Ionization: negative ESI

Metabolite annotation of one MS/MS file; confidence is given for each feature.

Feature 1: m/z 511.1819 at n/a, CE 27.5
155.108 999 C9H15O2-
511.182 917 C24H31O12- precursor
467.192 827 C23H31O10- (CO2 lost)
199.098 395 C10H15O4-
123.045 394 C7H7O2-
122.038 254 C7H6O2-•
87.045 202 C4H7O2-
137.097 201 C9H13O-
283.119 160 C14H19O6-
468.195 128
59.014 109 C2H3O2-
241.108 88 C12H17O5-
108.022 84
179.108 79 C11H15O2-
181.087 79 C10H13O3-
71.014 78 C3H3O2-
85.030 75 C4H5O2-
109.030 72 C6H5O2-
73.030 57 C3H5O2-
156.111 55
195.103 49 C11H15O3-
137.025 48 C7H5O3-
191.108 48 C12H15O2-
99.045 43 C5H7O2-
255.124 42 C13H19O5-
139.077 41 C8H11O2-
169.124 41 C10H17O2-
135.082 39
C24H31O12-; most likely C24H32O12 as [M-H]-. No structure assigned.

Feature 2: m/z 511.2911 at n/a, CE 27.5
209.118 999 C12H17O3-
171.103 203 C9H15O3-
227.129 104 C12H19O4-
210.122 80
247.134 54 C15H19O3-
83.050 50 C5H7O-
61.988 39
163.113 36
475.271 27
165.129 24
337.144 24
511.291 23 C27H43O9- precursor
265.145 21
449.254 21
C27H43O9-; most likely C27H44O9 as [M-H]-. No structure assigned.

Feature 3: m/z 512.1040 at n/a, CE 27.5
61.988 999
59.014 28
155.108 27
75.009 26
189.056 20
Level 4: C21H22NO14-.

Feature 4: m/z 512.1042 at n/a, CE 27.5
61.988 999
151.004 932
449.109 420
287.056 370 C15H11O6-
169.014 322 C7H5O5-
135.045 300 C8H7O2-
125.025 211 C6H5O3-
107.014 137
65.003 73 C4HO-
449.199 66
83.014 55 C4H3O2-
450.113 55
155.108 41 C9H15O2-
288.060 33
145.030 31
152.007 28
59.014 24
193.014 22
71.014 21
Formula only (level 4): ion C21H22NO14-; adduct uncertain.

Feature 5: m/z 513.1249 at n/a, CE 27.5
513.124 999 C22H25O14- precursor
337.078 686 C12H17O11-
277.057 346 C10H13O9-
174.017 195 C6H6O6-•
113.996 182 C4H2O4-•
134.038 179 C8H6O2-•
193.051 102 C10H9O4-
115.004 93 C4H3O4-
88.988 92 C2HO4-
85.030 83 C4H5O2-
113.025 74 C5H5O3-
99.009 67 C4H3O3-
338.080 57
71.014 54 C3H3O2-
157.014 51 C6H5O5-
59.014 46 C2H3O2-
453.104 45 C20H21O12- (C2H4O2 lost)
61.988 44
129.020 37 C5H5O4-
68.998 35 C3HO2-
111.009 34 C5H3O3-
75.009 33 C2H3O3-
87.009 33 C3H3O3-
101.025 30 C4H5O3-
127.004 29 C5H3O4-
89.025 25
278.060 25
83.014 24
C22H25O14-; most likely C22H26O14 as [M-H]-. No structure assigned.

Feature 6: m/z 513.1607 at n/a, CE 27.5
151.004 999
513.161 823 C23H29O13- precursor
169.014 768 C7H5O5-
125.025 420 C6H5O3-
107.014 147
61.988 126
65.003 90 C4HO-
83.014 76 C4H3O2-
152.007 70
145.030 45 C9H5O2-
193.014 45 C9H5O5-
450.111 40
168.006 32
288.060 31
170.018 27
155.108 26
124.017 25
59.014 24
175.004 24
The ion is C23H29O13-.

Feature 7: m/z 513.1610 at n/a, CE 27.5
513.161 999 C23H29O13- precursor
168.007 501 C7H4O5-•
125.025 309 C6H5O3-
149.996 221
124.017 155 C6H4O3-•
169.014 71 C7H5O5-
155.108 69 C9H15O2-
123.009 49
97.030 25 C5H5O2-
151.003 22
137.024 20
69.034 18
199.097 17
137.097 15
307.118 15
59.014 12
95.014 12
126.028 11
C23H29O13-; most likely C23H30O13 as [M-H]-. No structure assigned.

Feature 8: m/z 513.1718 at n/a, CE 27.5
513.175 999 C22H29N2O12- precursor
59.014 440 C2H3O2-
271.109 317 C15H15N2O3-
451.172 302 C21H27N2O9- (CH2O3 lost)
71.014 301 C3H3O2-
231.114 279 C13H15N2O2-
61.988 257
89.025 209 C3H5O3-
101.024 180 C4H5O3-
122.061 119 C7H8NO-
113.025 109 C5H5O3-
246.114 99 C14H16NO3-
119.035 97 C4H7O4-
85.030 90 C4H5O2-
202.124 90 C13H16NO-
495.161 86 C22H27N2O11- (H2O lost)
469.183 83 C21H29N2O10- (CO2 lost)
229.098 76 C13H13N2O2-
337.078 70 C12H17O11-
87.009 65 C3H3O3-
397.137 64 C15H25O12-
121.054 60 C7H7NO-•
204.067 58 C11H10NO3-
216.067 58 C12H10NO3-
166.051 56 C8H8NO3-
138.056 52 C7H8NO2-
184.113 51 C13H14N-
150.056 50 C8H8NO2-
The ion is C22H29N2O12-.

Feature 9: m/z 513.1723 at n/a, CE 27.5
513.174 999 C22H29N2O12- precursor
59.014 383 C2H3O2-
451.172 283 C21H27N2O9- (CH2O3 lost)
61.988 279
271.108 279 C15H15N2O3-
71.014 246 C3H3O2-
231.113 218 C13H15N2O2-
89.025 189 C3H5O3-
101.024 151 C4H5O3-
122.061 95 C7H8NO-
246.113 92 C14H16NO3-
113.025 87 C5H5O3-
119.035 81 C4H7O4-
229.098 79 C13H13N2O2-
85.029 75 C4H5O2-
469.184 74 C21H29N2O10- (CO2 lost)
202.124 73 C13H16NO-
495.162 72 C22H27N2O11- (H2O lost)
87.009 51 C3H3O3-
138.056 51 C7H8NO2-
217.074 51 C12H11NO3-•
204.066 48 C11H10NO3-
121.054 47 C7H7NO-•
184.113 46 C13H14N-
337.078 45 C12H17O11-
150.056 43 C8H8NO2-
397.139 43 C18H23NO9-•
216.067 42 C12H10NO3-
The ion is C22H29N2O12-.

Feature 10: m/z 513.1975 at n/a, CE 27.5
513.201 999 C24H33O12- precursor
168.007 621 C7H4O5-•
125.025 429 C6H5O3-
124.017 323 C6H4O3-•
149.996 319
61.988 175
151.004 86
59.014 83 C2H3O2-
123.009 72
419.114 72
169.014 69 C7H5O5-
145.030 66 C9H5O2-
71.014 64 C3H3O2-
453.234 52
216.006 50
217.014 48
101.025 46 C4H5O3-
177.020 43 C9H5O4-
113.024 36 C5H5O3-
137.025 36 C7H5O3-
311.055 36
93.035 32 C6H5O-
189.019 32
95.014 31 C5H3O2-
271.062 31 C15H11O5-
69.035 30 C4H5O-
85.029 29 C4H5O2-
89.025 28 C3H5O3-
The ion is C24H33O12-. Class: Benzene and substituted derivatives.

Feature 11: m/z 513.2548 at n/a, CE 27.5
453.234 999 C20H37O11- (C2H4O2 lost)
61.988 623
71.014 525 C3H3O2-
101.025 477 C4H5O3-
59.014 404 C2H3O2-
168.007 333 C7H4O5-•
85.030 303 C4H5O2-
125.025 302 C6H5O3-
291.181 240 C14H27O6-
113.025 227 C5H5O3-
73.029 214 C3H5O2-
161.046 204 C6H9O5-
124.017 190 C6H4O3-•
149.996 168
454.238 153
89.025 127 C3H5O3-
83.014 91 C4H3O2-
191.056 84 C7H11O6-
151.003 67
99.009 64 C4H3O3-
88.988 59 C2HO4-
95.014 59 C5H3O2-
97.030 52 C5H5O2-
119.035 52 C4H7O4-
137.025 51 C7H5O3-
55.019 48 C3H3O-
169.013 46 C7H5O5-
93.034 43 C6H5O-
The ion is C22H41O13-.

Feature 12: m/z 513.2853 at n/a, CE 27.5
513.285 999 C30H41O7- precursor
72.993 113 C2HO3-
483.275 41 C29H39O6- (CH2O lost)
423.291 26 C28H39O3- (C2H2O4 lost)
439.285 11 C28H39O4- (C2H2O3 lost)
391.265 10 C27H35O2-
363.270 6 C26H35O-
85.029 5 C4H5O2-
393.279 5 C27H37O2-
C30H41O7-; most likely C30H42O7 as [M-H]-. No structure assigned.

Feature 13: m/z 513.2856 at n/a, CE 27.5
513.285 999 C30H41O7- precursor
72.993 188 C2HO3-
483.276 13 C29H39O6- (CH2O lost)
393.284 12
391.266 11 C27H35O2-
423.291 11 C28H39O3- (C2H2O4 lost)
439.286 8 C28H39O4- (C2H2O3 lost)
85.030 5
C30H41O7-; most likely C30H42O7 as [M-H]-. No structure assigned.

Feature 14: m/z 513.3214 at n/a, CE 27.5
513.321 999 C31H45O6- precursor
453.301 539 C29H41O4- (C2H4O2 lost)
59.014 154 C2H3O2-
454.304 109
435.290 96 C29H39O3- (C2H6O3 lost)
391.301 60 C28H39O-
73.029 35 C3H5O2-
83.050 22 C5H7O-
407.296 20
436.294 18
The ion is C31H45O6-.

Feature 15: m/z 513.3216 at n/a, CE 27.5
513.320 999 C31H45O6- precursor
453.301 563 C29H41O4- (C2H4O2 lost)
59.014 166 C2H3O2-
454.303 94
435.290 93 C29H39O3- (C2H6O3 lost)
391.302 50 C28H39O-
73.030 36 C3H5O2-
277.217 31 C18H29O2-
61.988 25
436.292 23
71.050 20
407.294 16
69.035 12
The ion is C31H45O6-.

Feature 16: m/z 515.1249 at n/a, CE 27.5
341.109 999 C12H21O11-
59.014 478 C2H3O2-
89.025 456 C3H5O3-
71.014 443 C3H3O2-
179.056 200 C6H11O6-
101.025 194 C4H5O3-
113.025 144 C5H5O3-
142.999 143 C5H3O5-
112.988 142 C4HO4-
119.035 142 C4H7O4-
173.009 109 C6H5O6-
85.029 88 C4H5O2-
191.056 76 C7H11O6-
342.111 73
161.045 64 C6H9O5-
99.009 54 C4H3O3-
87.009 48 C3H3O3-
143.036 44 C6H7O4-
129.019 42 C5H5O4-
96.970 40
75.009 36
161.025 36
72.993 35
78.959 31
95.014 27
173.045 26
73.029 25
83.014 24
The ion is C18H27O17-.

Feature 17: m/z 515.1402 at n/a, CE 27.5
191.056 999 C7H11O6-
161.025 538 C9H5O3-
515.139 416 C22H27O14- precursor
323.077 371 C15H15O8-
85.030 108 C4H5O2-
133.030 79 C8H5O2-
192.060 44
93.035 43 C6H5O-
353.088 36
324.080 34
179.035 33
61.988 32
160.017 28
127.040 27
135.045 27
162.028 26
59.014 23
87.009 23
The ion is C22H27O14-.

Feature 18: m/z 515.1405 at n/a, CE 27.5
191.056 999 C7H11O6-
161.025 487 C9H5O3-
323.077 460 C15H15O8-
515.139 336 C22H27O14- precursor
85.030 95 C4H5O2-
133.030 58 C8H5O2-
135.045 58 C8H7O2-
93.035 51 C6H5O-
179.035 49 C9H7O4-
192.059 42
324.081 37
160.016 35
353.087 33
162.028 29
341.088 29
59.014 26
87.009 25
61.988 21
127.040 20
173.045 20
The ion is C22H27O14-.

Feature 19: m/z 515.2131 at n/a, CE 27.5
59.014 999 C2H3O2-
467.280 120
71.014 93 C3H3O2-
381.119 88 C18H21O9-
61.988 75
221.082 22
The ion is C24H35O12-.

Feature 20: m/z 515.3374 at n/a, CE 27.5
515.336 999 C31H47O6- precursor
455.317 704 C29H43O4- (C2H4O2 lost)
59.014 280 C2H3O2-
456.319 170
437.307 87 C29H41O3- (C2H6O3 lost)
61.988 63
57.035 61 C3H5O-
425.306 51 C28H41O3- (C3H6O3 lost)
469.293 44
73.030 37 C3H5O2-
497.289 37
441.301 31 C28H41O4- (C3H6O2 lost)
438.310 26
72.993 23
83.050 21
393.319 21
409.311 20
457.295 20
471.309 20
355.302 16
The ion is C31H47O6-.

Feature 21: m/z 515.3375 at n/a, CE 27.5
515.338 999 C31H47O6- precursor
455.317 555 C29H43O4- (C2H4O2 lost)
279.233 213 C18H31O2-
59.014 189 C2H3O2-
456.320 108
437.306 106 C29H41O3- (C2H6O3 lost)
393.317 67 C28H41O-
73.029 35 C3H5O2-
61.988 27
71.050 27 C4H7O-
253.092 25
409.310 25
280.236 24
438.309 20
394.319 15
355.301 13
60.993 12
The ion is C31H47O6-.

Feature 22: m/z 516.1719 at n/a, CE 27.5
516.172 999 C22H30NO13- precursor
152.012 417 C7H4O4-•
108.022 301 C6H4O2-•
146.082 145 C6H12NO3-
153.020 143 C7H5O4-
109.030 129 C6H5O2-
71.014 84 C3H3O2-
71.050 81 C4H7O-
88.040 67 C3H6NO2-
369.083 59 C16H17O10-
175.040 39 C10H7O3-
99.045 34 C5H7O2-
315.073 32 C13H15O9-
163.040 27 C9H7O3-
191.056 26 C7H11O6-
297.062 25 C13H13O8-
193.050 23 C10H9O4-
218.103 21 C9H16NO5-
59.014 20 C2H3O2-
160.016 20
93.035 18 C6H5O-
134.038 17
85.030 15
135.045 15
101.025 14
116.072 14
89.024 13
121.030 13
The ion is C22H30NO13-. Class: Organooxygen compounds.
